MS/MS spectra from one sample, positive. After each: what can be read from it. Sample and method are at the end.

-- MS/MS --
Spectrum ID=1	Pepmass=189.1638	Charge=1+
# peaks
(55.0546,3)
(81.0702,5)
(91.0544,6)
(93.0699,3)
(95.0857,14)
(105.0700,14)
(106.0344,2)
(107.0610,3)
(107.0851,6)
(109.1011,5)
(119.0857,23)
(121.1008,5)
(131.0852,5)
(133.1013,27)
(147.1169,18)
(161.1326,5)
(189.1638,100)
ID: Composition C14H21+; not identified further. Retention 409 s.
Annotated peaks: 55.0546: C4H7+ (loss of C10H14); 81.0702: C6H9+ (loss of C8H12); 91.0544: C7H7+ (loss of C7H14); 93.0699: C7H9+ (loss of C7H12); 95.0857: C7H11+ (loss of C7H10); 105.0700: C8H9+ (loss of C6H12); 107.0851: C8H11+ (loss of C6H10); 109.1011: C8H13+ (loss of C6H8); 119.0857: C9H11+ (loss of C5H10); 121.1008: C9H13+ (loss of C5H8); 131.0852: C10H11+ (loss of C4H10); 133.1013: C10H13+ (loss of C4H8); 147.1169: C11H15+ (loss of C3H6); 161.1326: C12H17+ (loss of C2H4); 189.1638: C14H21+ precursor

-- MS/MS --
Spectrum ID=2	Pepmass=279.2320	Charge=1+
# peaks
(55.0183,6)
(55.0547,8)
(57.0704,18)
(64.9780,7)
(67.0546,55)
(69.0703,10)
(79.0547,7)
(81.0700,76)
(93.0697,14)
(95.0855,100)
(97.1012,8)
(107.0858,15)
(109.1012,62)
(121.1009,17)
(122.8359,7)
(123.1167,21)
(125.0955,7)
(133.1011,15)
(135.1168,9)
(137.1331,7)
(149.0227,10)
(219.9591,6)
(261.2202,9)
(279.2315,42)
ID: Composition C18H31O2+; not identified further. Class: Fatty Acyls. Retention 469 s.
Annotated peaks: 55.0183: C3H3O+; 55.0547: C4H7+; 57.0704: C4H9+; 67.0546: C5H7+; 69.0703: C5H9+; 79.0547: C6H7+; 81.0700: C6H9+ (loss of C12H22O2); 93.0697: C7H9+ (loss of C11H22O2); 95.0855: C7H11+ (loss of C11H20O2); 97.1012: C7H13+ (loss of C11H18O2); 107.0858: C8H11+ (loss of C10H20O2); 109.1012: C8H13+ (loss of C10H18O2); 121.1009: C9H13+ (loss of C9H18O2); 123.1167: C9H15+ (loss of C9H16O2); 125.0955: C8H13O+ (loss of C10H18O); 133.1011: C10H13+ (loss of C8H18O2); 135.1168: C10H15+ (loss of C8H16O2); 137.1331: C10H17+ (loss of C8H14O2); 279.2315: C18H31O2+ precursor

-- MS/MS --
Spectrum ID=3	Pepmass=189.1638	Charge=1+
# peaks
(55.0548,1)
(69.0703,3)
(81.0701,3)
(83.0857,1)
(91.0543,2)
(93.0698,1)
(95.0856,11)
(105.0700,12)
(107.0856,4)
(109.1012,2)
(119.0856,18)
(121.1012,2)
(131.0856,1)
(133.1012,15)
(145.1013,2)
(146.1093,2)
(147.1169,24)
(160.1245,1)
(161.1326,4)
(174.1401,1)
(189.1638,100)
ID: Composition C14H21+; not identified further. Retention 436 s.
Annotated peaks: 55.0548: C4H7+ (loss of C10H14); 69.0703: C5H9+ (loss of C9H12); 81.0701: C6H9+ (loss of C8H12); 83.0857: C6H11+ (loss of C8H10); 91.0543: C7H7+ (loss of C7H14); 93.0698: C7H9+ (loss of C7H12); 95.0856: C7H11+ (loss of C7H10); 105.0700: C8H9+ (loss of C6H12); 107.0856: C8H11+ (loss of C6H10); 109.1012: C8H13+ (loss of C6H8); 119.0856: C9H11+ (loss of C5H10); 121.1012: C9H13+ (loss of C5H8); 131.0856: C10H11+ (loss of C4H10); 133.1012: C10H13+ (loss of C4H8); 145.1013: C11H13+ (loss of C3H8); 147.1169: C11H15+ (loss of C3H6); 161.1326: C12H17+ (loss of C2H4); 189.1638: C14H21+ precursor

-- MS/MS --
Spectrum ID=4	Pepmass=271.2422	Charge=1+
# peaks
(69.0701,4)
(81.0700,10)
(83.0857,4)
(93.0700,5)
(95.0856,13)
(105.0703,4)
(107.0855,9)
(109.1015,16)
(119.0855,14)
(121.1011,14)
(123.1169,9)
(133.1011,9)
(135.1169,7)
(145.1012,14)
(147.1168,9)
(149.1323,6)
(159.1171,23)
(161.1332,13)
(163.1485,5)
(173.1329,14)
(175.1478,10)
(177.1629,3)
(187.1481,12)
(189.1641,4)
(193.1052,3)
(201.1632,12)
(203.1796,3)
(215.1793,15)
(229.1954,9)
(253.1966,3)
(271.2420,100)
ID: Composition C20H31+; not identified further. Retention 434 s.
Annotated peaks: 69.0701: C5H9+; 81.0700: C6H9+ (loss of C14H22); 83.0857: C6H11+ (loss of C14H20); 93.0700: C7H9+ (loss of C13H22); 95.0856: C7H11+ (loss of C13H20); 105.0703: C8H9+ (loss of C12H22); 107.0855: C8H11+ (loss of C12H20); 109.1015: C8H13+ (loss of C12H18); 119.0855: C9H11+ (loss of C11H20); 121.1011: C9H13+ (loss of C11H18); 123.1169: C9H15+ (loss of C11H16); 133.1011: C10H13+ (loss of C10H18); 135.1169: C10H15+ (loss of C10H16); 145.1012: C11H13+ (loss of C9H18); 147.1168: C11H15+ (loss of C9H16); 149.1323: C11H17+ (loss of C9H14); 159.1171: C12H15+ (loss of C8H16); 161.1332: C12H17+ (loss of C8H14); 163.1485: C12H19+ (loss of C8H12); 173.1329: C13H17+ (loss of C7H14); 175.1478: C13H19+ (loss of C7H12); 177.1629: C13H21+ (loss of C7H10); 187.1481: C14H19+ (loss of C6H12); 189.1641: C14H21+ (loss of C6H10); 201.1632: C15H21+ (loss of C5H10); 203.1796: C15H23+ (loss of C5H8); 215.1793: C16H23+ (loss of C4H8); 229.1954: C17H25+ (loss of C3H6); 271.2420: C20H31+ precursor

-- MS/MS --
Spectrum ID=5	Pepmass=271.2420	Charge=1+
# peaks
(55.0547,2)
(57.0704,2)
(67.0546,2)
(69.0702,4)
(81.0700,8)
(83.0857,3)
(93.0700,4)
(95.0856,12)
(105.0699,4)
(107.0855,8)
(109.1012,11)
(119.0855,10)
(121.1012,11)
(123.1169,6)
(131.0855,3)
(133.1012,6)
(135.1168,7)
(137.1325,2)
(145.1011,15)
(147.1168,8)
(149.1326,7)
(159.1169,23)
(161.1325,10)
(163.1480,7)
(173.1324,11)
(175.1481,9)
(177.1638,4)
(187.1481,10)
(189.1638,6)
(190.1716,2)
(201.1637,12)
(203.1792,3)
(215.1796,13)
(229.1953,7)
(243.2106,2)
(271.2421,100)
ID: Composition C20H31+; not identified further. Retention 388 s.
Annotated peaks: 55.0547: C4H7+; 57.0704: C4H9+; 67.0546: C5H7+; 69.0702: C5H9+; 81.0700: C6H9+ (loss of C14H22); 83.0857: C6H11+ (loss of C14H20); 93.0700: C7H9+ (loss of C13H22); 95.0856: C7H11+ (loss of C13H20); 105.0699: C8H9+ (loss of C12H22); 107.0855: C8H11+ (loss of C12H20); 109.1012: C8H13+ (loss of C12H18); 119.0855: C9H11+ (loss of C11H20); 121.1012: C9H13+ (loss of C11H18); 123.1169: C9H15+ (loss of C11H16); 131.0855: C10H11+ (loss of C10H20); 133.1012: C10H13+ (loss of C10H18); 135.1168: C10H15+ (loss of C10H16); 137.1325: C10H17+ (loss of C10H14); 145.1011: C11H13+ (loss of C9H18); 147.1168: C11H15+ (loss of C9H16); 149.1326: C11H17+ (loss of C9H14); 159.1169: C12H15+ (loss of C8H16); 161.1325: C12H17+ (loss of C8H14); 163.1480: C12H19+ (loss of C8H12); 173.1324: C13H17+ (loss of C7H14); 175.1481: C13H19+ (loss of C7H12); 177.1638: C13H21+ (loss of C7H10); 187.1481: C14H19+ (loss of C6H12); 189.1638: C14H21+ (loss of C6H10); 201.1637: C15H21+ (loss of C5H10); 203.1792: C15H23+ (loss of C5H8); 215.1796: C16H23+ (loss of C4H8); 229.1953: C17H25+ (loss of C3H6); 243.2106: C18H27+ (loss of C2H4); 271.2421: C20H31+ precursor

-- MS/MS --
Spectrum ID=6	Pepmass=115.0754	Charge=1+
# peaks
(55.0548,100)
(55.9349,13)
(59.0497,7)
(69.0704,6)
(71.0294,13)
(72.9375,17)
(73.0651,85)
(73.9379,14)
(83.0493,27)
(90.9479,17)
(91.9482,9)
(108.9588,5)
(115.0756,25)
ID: Composition C6H11O2+; not identified further. Retention 299 s.
Annotated peaks: 55.0548: C4H7+ (loss of C2H4O2); 59.0497: C3H7O+ (loss of C3H4O); 69.0704: C5H9+ (loss of CH2O2); 73.0651: C4H9O+ (loss of C2H2O); 83.0493: C5H7O+ (loss of CH4O); 115.0756: C6H11O2+ precursor

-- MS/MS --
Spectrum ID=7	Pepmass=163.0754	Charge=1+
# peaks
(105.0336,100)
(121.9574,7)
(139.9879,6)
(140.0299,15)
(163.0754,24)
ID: Composition C10H11O2+; not identified further. Retention 728 s.
Annotated peaks: 105.0336: C7H5O+ (loss of C3H6O); 163.0754: C10H11O2+ precursor
Chance of each structure: 0.04 3-hydroxypropyl benzoate, O=C(OCCCO)c1ccccc1 as [M+H-H2O]+; 0.04 Benzoylacetone, CC(=O)CC(=O)c1ccccc1 as [M+H]+; 0.04 Allyl benzoate, C=CCOC(=O)c1ccccc1 as [M+H]+; 0.88 other

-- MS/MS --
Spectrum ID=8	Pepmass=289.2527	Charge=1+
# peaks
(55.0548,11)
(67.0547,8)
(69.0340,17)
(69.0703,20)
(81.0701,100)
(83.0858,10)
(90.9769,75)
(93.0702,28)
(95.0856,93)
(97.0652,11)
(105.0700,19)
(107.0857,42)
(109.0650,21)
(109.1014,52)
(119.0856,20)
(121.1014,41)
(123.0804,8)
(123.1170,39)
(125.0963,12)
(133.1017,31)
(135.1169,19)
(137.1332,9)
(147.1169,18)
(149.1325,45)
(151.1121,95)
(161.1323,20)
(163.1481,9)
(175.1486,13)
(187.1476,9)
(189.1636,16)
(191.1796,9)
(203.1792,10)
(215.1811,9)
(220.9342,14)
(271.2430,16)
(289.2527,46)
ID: Composition C20H33O+; not identified further. Retention 438 s.
Annotated peaks: 55.0548: C4H7+; 67.0547: C5H7+; 69.0340: C4H5O+; 69.0703: C5H9+; 81.0701: C6H9+; 83.0858: C6H11+; 93.0702: C7H9+ (loss of C13H24O); 95.0856: C7H11+ (loss of C13H22O); 97.0652: C6H9O+ (loss of C14H24); 105.0700: C8H9+ (loss of C12H24O); 107.0857: C8H11+ (loss of C12H22O); 109.0650: C7H9O+ (loss of C13H24); 109.1014: C8H13+ (loss of C12H20O); 119.0856: C9H11+ (loss of C11H22O); 121.1014: C9H13+ (loss of C11H20O); 123.0804: C8H11O+ (loss of C12H22); 123.1170: C9H15+ (loss of C11H18O); 125.0963: C8H13O+ (loss of C12H20); 133.1017: C10H13+ (loss of C10H20O); 135.1169: C10H15+ (loss of C10H18O); 137.1332: C10H17+ (loss of C10H16O); 147.1169: C11H15+ (loss of C9H18O); 149.1325: C11H17+ (loss of C9H16O); 151.1121: C10H15O+ (loss of C10H18); 161.1323: C12H17+ (loss of C8H16O); 163.1481: C12H19+ (loss of C8H14O); 175.1486: C13H19+ (loss of C7H14O); 187.1476: C14H19+ (loss of C6H14O); 189.1636: C14H21+ (loss of C6H12O); 191.1796: C14H23+ (loss of C6H10O); 203.1792: C15H23+ (loss of C5H10O); 271.2430: C20H31+ (loss of H2O); 289.2527: C20H33O+ precursor

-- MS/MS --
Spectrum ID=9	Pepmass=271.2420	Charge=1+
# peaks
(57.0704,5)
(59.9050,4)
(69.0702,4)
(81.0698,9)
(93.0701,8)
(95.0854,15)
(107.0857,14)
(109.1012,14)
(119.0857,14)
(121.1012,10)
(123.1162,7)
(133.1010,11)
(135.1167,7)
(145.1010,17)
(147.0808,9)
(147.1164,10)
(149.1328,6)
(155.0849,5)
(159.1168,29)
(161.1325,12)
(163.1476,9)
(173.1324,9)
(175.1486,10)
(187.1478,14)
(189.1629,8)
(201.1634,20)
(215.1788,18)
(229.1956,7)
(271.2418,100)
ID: Composition C20H31+; not identified further. Retention 457 s.
Annotated peaks: 57.0704: C4H9+; 69.0702: C5H9+; 81.0698: C6H9+ (loss of C14H22); 93.0701: C7H9+ (loss of C13H22); 95.0854: C7H11+ (loss of C13H20); 107.0857: C8H11+ (loss of C12H20); 109.1012: C8H13+ (loss of C12H18); 119.0857: C9H11+ (loss of C11H20); 121.1012: C9H13+ (loss of C11H18); 123.1162: C9H15+ (loss of C11H16); 133.1010: C10H13+ (loss of C10H18); 135.1167: C10H15+ (loss of C10H16); 145.1010: C11H13+ (loss of C9H18); 147.1164: C11H15+ (loss of C9H16); 149.1328: C11H17+ (loss of C9H14); 159.1168: C12H15+ (loss of C8H16); 161.1325: C12H17+ (loss of C8H14); 163.1476: C12H19+ (loss of C8H12); 173.1324: C13H17+ (loss of C7H14); 175.1486: C13H19+ (loss of C7H12); 187.1478: C14H19+ (loss of C6H12); 189.1629: C14H21+ (loss of C6H10); 201.1634: C15H21+ (loss of C5H10); 215.1788: C16H23+ (loss of C4H8); 229.1956: C17H25+ (loss of C3H6); 271.2418: C20H31+ precursor

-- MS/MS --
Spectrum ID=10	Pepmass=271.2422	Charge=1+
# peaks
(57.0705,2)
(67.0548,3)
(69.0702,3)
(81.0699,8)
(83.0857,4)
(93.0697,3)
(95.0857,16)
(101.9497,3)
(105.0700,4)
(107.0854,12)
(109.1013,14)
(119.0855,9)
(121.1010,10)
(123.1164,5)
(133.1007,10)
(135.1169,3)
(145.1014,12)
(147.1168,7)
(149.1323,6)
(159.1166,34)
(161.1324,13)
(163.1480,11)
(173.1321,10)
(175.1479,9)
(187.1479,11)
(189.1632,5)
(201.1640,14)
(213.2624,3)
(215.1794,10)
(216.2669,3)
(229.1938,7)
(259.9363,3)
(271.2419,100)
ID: Composition C20H31+; not identified further. Retention 411 s.
Annotated peaks: 57.0705: C4H9+; 67.0548: C5H7+; 69.0702: C5H9+; 81.0699: C6H9+ (loss of C14H22); 83.0857: C6H11+ (loss of C14H20); 93.0697: C7H9+ (loss of C13H22); 95.0857: C7H11+ (loss of C13H20); 105.0700: C8H9+ (loss of C12H22); 107.0854: C8H11+ (loss of C12H20); 109.1013: C8H13+ (loss of C12H18); 119.0855: C9H11+ (loss of C11H20); 121.1010: C9H13+ (loss of C11H18); 123.1164: C9H15+ (loss of C11H16); 133.1007: C10H13+ (loss of C10H18); 135.1169: C10H15+ (loss of C10H16); 145.1014: C11H13+ (loss of C9H18); 147.1168: C11H15+ (loss of C9H16); 149.1323: C11H17+ (loss of C9H14); 159.1166: C12H15+ (loss of C8H16); 161.1324: C12H17+ (loss of C8H14); 163.1480: C12H19+ (loss of C8H12); 173.1321: C13H17+ (loss of C7H14); 175.1479: C13H19+ (loss of C7H12); 187.1479: C14H19+ (loss of C6H12); 189.1632: C14H21+ (loss of C6H10); 201.1640: C15H21+ (loss of C5H10); 215.1794: C16H23+ (loss of C4H8); 271.2419: C20H31+ precursor

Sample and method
Source given for the study: environmental samples
Mass spectrometer: Q Exactive
Method: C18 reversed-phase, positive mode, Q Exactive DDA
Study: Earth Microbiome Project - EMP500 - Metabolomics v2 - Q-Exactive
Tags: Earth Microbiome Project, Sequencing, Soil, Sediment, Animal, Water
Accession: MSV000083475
